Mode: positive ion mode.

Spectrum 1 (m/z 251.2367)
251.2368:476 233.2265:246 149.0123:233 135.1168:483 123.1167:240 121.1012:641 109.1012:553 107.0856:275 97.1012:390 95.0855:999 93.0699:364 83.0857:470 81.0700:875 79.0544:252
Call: Assigned ions: 95.0855 C7H11+, 81.0700 C6H9+. Composition C17H31O+; not identified further. May be an in-source fragment. Estimated probability 1.00. Elutes at 7.1 min.

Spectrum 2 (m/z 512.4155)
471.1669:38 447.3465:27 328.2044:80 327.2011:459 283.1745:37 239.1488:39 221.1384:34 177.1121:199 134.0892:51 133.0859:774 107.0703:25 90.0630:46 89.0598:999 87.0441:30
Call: C26H58NO8+; most likely C26H54O8 as [M+NH4]+. No structure assigned. Likely class: Organooxygen compounds. Estimated probability 0.95. Elutes at 6.5 min.
Structure candidates for C26H54O8 [M+NH4]+, most likely first: Dodecylheptaglycol, CCCCCCCCCCCCOCCOCCOCCOCCOCCOCCOCCO (30%); CCCCCCCCCCC(C)OCCOCCOCCOCCOCCOCCOCCO (in silico) (5%); not listed (65%)

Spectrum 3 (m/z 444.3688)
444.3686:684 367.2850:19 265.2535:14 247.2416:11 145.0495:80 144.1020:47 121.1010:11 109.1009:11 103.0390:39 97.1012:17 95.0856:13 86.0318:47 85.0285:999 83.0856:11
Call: Assigned ions: 145.0495 C6H9O4+, 144.1020 C7H14NO2+, 85.0285 C4H5O2+. CAR 18:0;O, C25H49NO5, [M+H]+; acylcarnitine by its class-specific fragments. Elutes at 6.7 min.

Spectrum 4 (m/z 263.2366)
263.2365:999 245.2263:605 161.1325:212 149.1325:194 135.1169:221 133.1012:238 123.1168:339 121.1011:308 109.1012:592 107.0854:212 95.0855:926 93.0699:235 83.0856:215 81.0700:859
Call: Assigned ions: 245.2263 C18H29+, 133.1012 C10H13+, 109.1012 C8H13+, 95.0855 C7H11+, 93.0699 C7H9+, 81.0700 C6H9+. Composition C18H31O+; not identified further. Likely class: Fatty Acyls. Estimated probability 1.00. Elutes at 6.9 min.

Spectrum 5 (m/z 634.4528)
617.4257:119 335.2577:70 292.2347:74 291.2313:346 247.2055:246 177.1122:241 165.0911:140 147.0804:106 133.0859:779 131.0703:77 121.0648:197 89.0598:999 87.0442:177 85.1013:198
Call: Fragment formulas: 291.2313 C19H31O2+, 247.2055 C17H27O+, 177.1122 C8H17O4+, 133.0859 C6H13O3+, 89.0598 C4H9O2+, 85.1013 C6H13+. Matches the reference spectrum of Nonoxynol-9. Formula C33H60O10, ion [M+NH4]+, structure C(CC)CCCCCCc1ccc(OCCOCCOCCOCCOCCOCCOCCOCCOCCO)cc1. (Benzenoids / Phenol ethers). Elutes at 6.4 min.

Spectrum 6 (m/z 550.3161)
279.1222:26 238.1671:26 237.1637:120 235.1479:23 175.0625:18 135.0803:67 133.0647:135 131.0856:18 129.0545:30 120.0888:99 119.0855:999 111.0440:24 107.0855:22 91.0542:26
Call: Not annotated. Elutes at 7.0 min.

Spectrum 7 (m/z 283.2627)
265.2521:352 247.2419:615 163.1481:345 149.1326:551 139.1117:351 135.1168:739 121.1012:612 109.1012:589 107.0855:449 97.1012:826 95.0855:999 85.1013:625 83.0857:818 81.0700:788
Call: Assigned ions: 247.2419 C18H31+, 149.1326 C11H17+, 109.1012 C8H13+, 107.0855 C8H11+, 97.1012 C7H13+, 95.0855 C7H11+. [M+H]+ of C18H34O2. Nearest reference: FA 18:1; the fit is partial. (fatty acid). Elutes at 6.6 min.

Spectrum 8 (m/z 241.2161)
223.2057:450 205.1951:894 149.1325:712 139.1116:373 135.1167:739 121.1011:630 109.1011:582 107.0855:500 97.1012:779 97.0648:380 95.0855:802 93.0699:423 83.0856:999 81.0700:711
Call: Main product ions: 205.1951 C15H25+, 83.0856 C6H11+. Level 3: related to the [M+H]+ ion of Lactobacillic acid, CCCCCCC1CC1CCCCCCCCCC(=O)O, with -C4H8 (-56.0626 Da). Formula C15H28O2, [M+H]+. Elutes at 6.9 min.

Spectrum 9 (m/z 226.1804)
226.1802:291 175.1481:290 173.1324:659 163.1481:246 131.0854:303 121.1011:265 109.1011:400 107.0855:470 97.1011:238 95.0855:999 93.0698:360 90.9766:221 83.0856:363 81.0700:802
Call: Assigned ions: 173.1324 C13H17+, 95.0855 C7H11+, 81.0700 C6H9+. Level 3: related to the [M+H-H2O]+ ion of Brassylic acid, O=C(O)CCCCCCCCCCCC(=O)O, with +HN -O (-0.9840 Da). That gives C13H24NO2+. Suggests O replaced by NH (such as acid to amide). The scaffold is a hypothesis. Elutes at 7.1 min.

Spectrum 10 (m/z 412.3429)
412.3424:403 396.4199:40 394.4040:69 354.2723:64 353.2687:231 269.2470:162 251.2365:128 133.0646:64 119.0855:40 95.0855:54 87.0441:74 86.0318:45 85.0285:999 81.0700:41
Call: Fragment formulas: 353.2687 C21H37O4+, 269.2470 C17H33O2+, 251.2365 C17H31O+, 85.0285 C4H5O2+. Lipid: CAR 17:1 (C24H45NO4, [M+H]+). Elutes at 7.0 min.

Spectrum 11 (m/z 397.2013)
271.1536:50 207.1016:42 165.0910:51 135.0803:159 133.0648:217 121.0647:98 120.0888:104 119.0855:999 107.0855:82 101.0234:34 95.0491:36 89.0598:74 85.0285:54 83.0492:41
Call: Peaks explained: 135.0803 C9H11O+, 133.0648 C9H9O+, 119.0855 C9H11+. Composition C24H29O5+; not identified further. Estimated probability 0.96. Elutes at 6.6 min.
Structure candidates for C24H30O6 [M+H-H2O]+, most likely first: Dimethyldibenzylidene sorbitol, Cc1ccc(C2OC3COC(c4ccc(C)c(C)c4)OC3C(C(O)CO)O2)cc1C (21%); Cc1ccc(C)c(C2OC3COC(c4cc(C)ccc4C)OC3C(C(O)CO)O2)c1 (7%); not listed (72%)

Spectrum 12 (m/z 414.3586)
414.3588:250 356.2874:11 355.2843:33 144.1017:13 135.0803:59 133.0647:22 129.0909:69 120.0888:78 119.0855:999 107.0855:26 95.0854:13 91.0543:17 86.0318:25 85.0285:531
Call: Lipid: CAR 17:0 (C24H47NO4, [M+H]+). Elutes at 7.3 min.

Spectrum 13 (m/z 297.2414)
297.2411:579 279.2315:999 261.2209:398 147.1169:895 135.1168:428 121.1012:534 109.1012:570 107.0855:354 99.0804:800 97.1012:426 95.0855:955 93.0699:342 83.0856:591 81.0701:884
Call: Main product ions: 279.2315 C18H31O2+, 147.1169 C11H15+, 95.0855 C7H11+, 81.0701 C6H9+. Composition C18H33O3+; not identified further. Estimated probability 1.00. Elutes at 6.3 min.

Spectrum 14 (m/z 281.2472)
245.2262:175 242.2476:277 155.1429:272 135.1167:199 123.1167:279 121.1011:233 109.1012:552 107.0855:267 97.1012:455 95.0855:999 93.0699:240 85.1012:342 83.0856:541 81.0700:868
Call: Assigned ions: 109.1012 C8H13+, 95.0855 C7H11+, 81.0700 C6H9+. Composition C18H33O2+; not identified further. Likely class: Fatty Acyls. Estimated probability 1.00. Elutes at 6.8 min.

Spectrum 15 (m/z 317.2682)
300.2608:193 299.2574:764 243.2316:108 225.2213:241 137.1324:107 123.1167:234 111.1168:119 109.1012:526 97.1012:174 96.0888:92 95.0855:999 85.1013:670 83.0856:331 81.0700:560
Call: Fragments: 299.2574 C18H35O3+, 95.0855 C7H11+. Lipid MG 15:0 (C18H36O4, [M+H]+); chains and positions are not fixed. Estimated probability 0.95. Elutes at 6.9 min.

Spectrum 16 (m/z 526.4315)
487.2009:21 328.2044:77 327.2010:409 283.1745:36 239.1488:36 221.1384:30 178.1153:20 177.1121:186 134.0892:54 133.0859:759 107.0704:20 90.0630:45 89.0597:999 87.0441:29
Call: C27H60NO8+; most likely C27H56O8 as [M+NH4]+. No structure assigned. Likely class: Organooxygen compounds. Estimated probability 0.99. Elutes at 6.8 min.
Structure candidates for C27H56O8 [M+NH4]+, most likely first: CCCCCCCCCCCCCOCCOCCOCCOCCOCCOCCOCCO (19%); CCCCCCCCCCCC(C)OCCOCCOCCOCCOCCOCCOCCO (in silico) (10%); not listed (71%)

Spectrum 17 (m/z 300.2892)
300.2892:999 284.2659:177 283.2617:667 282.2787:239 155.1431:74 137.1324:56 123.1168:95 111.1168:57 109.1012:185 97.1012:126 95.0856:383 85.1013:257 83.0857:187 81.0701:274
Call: Fragment formulas: 283.2617 C18H35O2+, 95.0856 C7H11+, 85.1013 C6H13+, 81.0701 C6H9+. Composition C18H38NO2+; not identified further. Estimated probability 1.00. Elutes at 6.8 min.

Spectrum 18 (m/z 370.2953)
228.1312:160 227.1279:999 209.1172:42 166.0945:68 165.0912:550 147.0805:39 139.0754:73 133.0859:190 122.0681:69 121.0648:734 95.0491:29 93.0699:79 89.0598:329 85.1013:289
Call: Main product ions: 227.1279 C12H19O4+, 165.0912 C10H13O2+, 121.0648 C8H9O+, 85.1013 C6H13+. C21H40NO4+; most likely C21H36O4 as [M+NH4]+. No structure assigned. Estimated probability 0.99. Elutes at 6.4 min.
Structure candidates for C21H36O4 [M+NH4]+, most likely first: CCCCCCC(C)(C)c1ccc(OCCOCCOCCO)cc1 (29%); not listed (71%)

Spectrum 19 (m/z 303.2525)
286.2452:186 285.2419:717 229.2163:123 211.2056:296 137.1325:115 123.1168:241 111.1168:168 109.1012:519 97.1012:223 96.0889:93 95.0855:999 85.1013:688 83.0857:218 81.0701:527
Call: Main product ions: 285.2419 C17H33O3+, 95.0855 C7H11+, 85.1013 C6H13+. C17H34O4, [M+H]+: MG 14:0 or an isomer (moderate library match). Class: monoacylglycerol. Elutes at 6.5 min.

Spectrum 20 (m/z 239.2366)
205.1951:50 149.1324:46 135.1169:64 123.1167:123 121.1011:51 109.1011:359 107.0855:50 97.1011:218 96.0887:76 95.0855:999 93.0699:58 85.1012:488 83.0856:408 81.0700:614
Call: Composition C16H31O+; not identified further. Likely class: Fatty Acyls. Estimated probability 1.00. Elutes at 7.1 min.

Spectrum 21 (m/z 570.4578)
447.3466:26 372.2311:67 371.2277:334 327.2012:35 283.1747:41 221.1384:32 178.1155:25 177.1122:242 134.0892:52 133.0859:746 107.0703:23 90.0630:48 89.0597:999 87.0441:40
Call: Fragment formulas: 133.0859 C6H13O3+, 89.0597 C4H9O2+. C29H64NO9+; most likely C29H60O9 as [M+NH4]+. No structure assigned. Estimated probability 0.96. Elutes at 6.8 min.
Structure candidates for C29H60O9 [M+NH4]+, most likely first: CCCCCCCCCCCC(C)OCCOCCOCCOCCOCCOCCOCCOCCO (26%); CCCCCCCCCCCCCOCCOCCOCCOCCOCCOCCOCCOCCO (14%); CCCCCCCCCCC(CC)OCCOCCOCCOCCOCCOCCOCCOCCO (in silico) (4%); CCCCCCC(CCCCCC)OCCOCCOCCOCCOCCOCCOCCOCCO (in silico) (3%); not listed (53%)

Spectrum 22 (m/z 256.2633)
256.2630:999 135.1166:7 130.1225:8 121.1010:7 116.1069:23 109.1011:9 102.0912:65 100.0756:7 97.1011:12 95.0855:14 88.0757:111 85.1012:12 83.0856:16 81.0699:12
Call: Peaks explained: 116.1069 C6H14NO+, 102.0912 C5H12NO+, 88.0757 C4H10NO+. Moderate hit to Palmitamide, CCCCCCCCCCCCCCCC(N)=O; C16H33NO as [M+H]+. The formula is firmer than the structure. The spectrum does not place double bonds or branches. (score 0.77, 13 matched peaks). Elutes at 7.1 min.

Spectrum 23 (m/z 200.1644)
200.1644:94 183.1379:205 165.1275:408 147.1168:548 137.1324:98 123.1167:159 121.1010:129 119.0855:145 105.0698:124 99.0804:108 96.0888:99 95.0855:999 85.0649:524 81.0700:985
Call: Assigned ions: 183.1379 C11H19O2+, 165.1275 C11H17O+, 147.1168 C11H15+, 95.0855 C7H11+, 85.0649 C5H9O+, 81.0700 C6H9+. Composition C11H22NO2+; not identified further. Estimated probability 0.96. Elutes at 7.1 min.

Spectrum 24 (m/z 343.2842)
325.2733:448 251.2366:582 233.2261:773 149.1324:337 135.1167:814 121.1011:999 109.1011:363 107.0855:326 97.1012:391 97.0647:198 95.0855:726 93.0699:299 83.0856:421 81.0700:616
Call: Fragments: 233.2261 C17H29+, 95.0855 C7H11+, 81.0700 C6H9+. Lipid MG 17:1 (C20H38O4, [M+H]+); chains and positions are not fixed. Estimated probability 0.96. Elutes at 7.1 min.

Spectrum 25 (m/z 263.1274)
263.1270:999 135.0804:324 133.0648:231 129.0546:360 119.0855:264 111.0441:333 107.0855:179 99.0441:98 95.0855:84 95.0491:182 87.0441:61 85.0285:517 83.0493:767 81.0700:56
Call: Composition C15H19O4+; not identified further. Estimated probability 0.99. Elutes at 6.4 min.

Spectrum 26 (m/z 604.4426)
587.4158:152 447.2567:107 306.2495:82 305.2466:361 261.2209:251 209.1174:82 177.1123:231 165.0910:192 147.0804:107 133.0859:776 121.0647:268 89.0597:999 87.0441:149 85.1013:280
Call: Main product ions: 305.2466 C20H33O2+, 85.1013 C6H13+. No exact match. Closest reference: Nonoxynol-9, CCCCCCCCCc1ccc(OCCOCCOCCOCCOCCOCCOCCOCCOCCO)cc1 ([M+NH4]+ 634.4525), shifted by -30.0106 (-CH2O). So [M+NH4]+ of C32H58O9. The scaffold is a hypothesis. Elutes at 6.7 min.

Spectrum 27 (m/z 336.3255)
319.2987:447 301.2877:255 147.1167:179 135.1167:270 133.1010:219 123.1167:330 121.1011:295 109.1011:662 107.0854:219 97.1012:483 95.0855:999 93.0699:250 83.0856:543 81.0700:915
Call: Fragment formulas: 109.1011 C8H13+, 95.0855 C7H11+, 83.0856 C6H11+, 81.0700 C6H9+. C22H42NO+; most likely C22H41NO as [M+H]+. No structure assigned. Estimated probability 0.95. Elutes at 6.9 min.

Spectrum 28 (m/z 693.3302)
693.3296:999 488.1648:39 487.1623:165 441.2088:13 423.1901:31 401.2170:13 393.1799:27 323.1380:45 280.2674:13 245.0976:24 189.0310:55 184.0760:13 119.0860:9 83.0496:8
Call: Unknown. Elutes at 7.3 min.

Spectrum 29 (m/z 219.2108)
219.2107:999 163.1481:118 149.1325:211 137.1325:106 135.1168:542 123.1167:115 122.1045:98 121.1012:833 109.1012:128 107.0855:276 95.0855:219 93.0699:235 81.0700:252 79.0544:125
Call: Fragment formulas: 107.0855 C8H11+, 95.0855 C7H11+, 93.0699 C7H9+, 81.0700 C6H9+. Composition C16H27+; not identified further. May be an in-source fragment. Estimated probability 1.00. Elutes at 6.7 min.

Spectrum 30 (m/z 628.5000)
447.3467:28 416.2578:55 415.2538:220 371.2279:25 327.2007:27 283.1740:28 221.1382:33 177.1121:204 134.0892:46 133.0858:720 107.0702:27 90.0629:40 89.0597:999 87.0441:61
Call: C32H70NO10+; most likely C32H66O10 as [M+NH4]+. No structure assigned. Likely class: Organooxygen compounds. Estimated probability 0.93. Elutes at 7.1 min.
Structure candidates for C32H66O10 [M+NH4]+, most likely first: CCCCCCCCCCCCCCOCCOCCOCCOCCOCCOCCOCCOCCOCCO (50%); not listed (50%)

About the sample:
The study covers: Homo sapiens, Propionibacterium acnes
Mass spectrometer: Q Exactive
Preparation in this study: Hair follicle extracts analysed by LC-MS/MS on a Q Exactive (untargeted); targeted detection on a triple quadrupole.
Study: hair follicles propimycin detection
